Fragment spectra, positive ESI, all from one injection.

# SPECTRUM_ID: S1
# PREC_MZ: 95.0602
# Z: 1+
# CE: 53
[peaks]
* [54.0344,100] <C3H4N+ (loss of C2H3N)>
* [95.0605,7] <C5H7N2+ (precursor)>
* [91.9503,5]
* [55.9396,4]
* [53.9980,3]
Composition C5H7N2+; not identified further. Estimated probability 0.99. RT 23.2 min.

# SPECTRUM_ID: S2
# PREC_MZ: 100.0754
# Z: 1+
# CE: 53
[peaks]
* [60.0449,100] <C2H6NO+ (loss of C3H4)>
* [58.0292,61] <C2H4NO+ (loss of C3H6)>
* [70.0371,27]
* [60.0559,19]
* [63.8862,19]
* [68.0749,18]
Composition C5H10NO+; not identified further. Estimated probability 0.98. RT 23.3 min.

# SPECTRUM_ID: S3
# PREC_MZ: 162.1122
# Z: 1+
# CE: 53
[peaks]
* [162.1126,100] <C7H16NO3+ (precursor)>
* [103.0395,87] <C4H7O3+ (loss of C3H9N)>
* [119.0588,44]
* [97.9958,43]
Composition C7H16NO3+; not identified further. Estimated probability 0.92. RT 23.2 min.

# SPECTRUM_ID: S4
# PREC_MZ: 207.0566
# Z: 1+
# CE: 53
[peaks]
* [125.0157,100] <C7H6Cl+ (loss of C5H6O)>
* [207.0580,21] <C12H12ClO+ (precursor)>
* [115.0544,18] <C9H7+ (loss of C3H5ClO)>
* [89.0387,17] <C7H5+>
* [128.0627,14] <C10H8+•>
* [179.0622,13] <C11H12Cl+ (loss of CO)>
* [165.0109,11] <C9H6ClO+ (loss of C3H6)>
* [116.0626,11] <C9H8+•>
* [67.0546,7] <C5H7+>
* [95.0498,7] <C6H7O+>
* [102.0465,7]
* [141.0105,7] <C7H6ClO+ (loss of C5H6)>
* [98.9997,6] <C5H4Cl+>
* [151.0318,6] <C9H8Cl+ (loss of C3H4O)>
* [129.0107,5] <C6H6ClO+ (loss of C6H6)>
* [149.9684,5]
* [102.0903,5]
* [51.0234,4] <C4H3+>
* [68.0252,4]
Composition C12H12ClO+; not identified further. Estimated probability 0.99. RT 23.2 min.
Chance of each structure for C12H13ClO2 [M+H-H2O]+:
  2-(2-chlorophenyl)-2-hydroxycyclohexan-1-one, O=C1CCCCC1(O)c1ccccc1Cl, p=15%
  none of these, p=85%

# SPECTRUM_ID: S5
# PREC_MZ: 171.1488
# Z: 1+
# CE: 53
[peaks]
* [72.0446,100] <C3H6NO+ (loss of C6H13N)>
* [55.0548,70] <C4H7+>
* [171.1502,42] <C9H19N2O+ (precursor)>
* [89.0710,30] <C3H9N2O+ (loss of C6H10)>
* [83.0855,16] <C6H11+ (loss of C3H8N2O)>
* [91.9517,14]
* [55.0570,14]
C9H19N2O+; most likely C9H18N2O as [M+H]+. No structure assigned. Estimated probability 0.97. RT 23.4 min.
Chance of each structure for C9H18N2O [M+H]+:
  3-Cyclohexyl-1,1-dimethylurea, CN(C)C(=O)NC1CCCCC1, p=40%
  none of these, p=60%

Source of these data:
Source: Rattus norvegicus
Instrument: Thermo Q Exactive Orbitrap
Material: serum
Dose: 15 mg/kg/day
Time: 3 weeks treatment
Treatment: fluoxetine
Health: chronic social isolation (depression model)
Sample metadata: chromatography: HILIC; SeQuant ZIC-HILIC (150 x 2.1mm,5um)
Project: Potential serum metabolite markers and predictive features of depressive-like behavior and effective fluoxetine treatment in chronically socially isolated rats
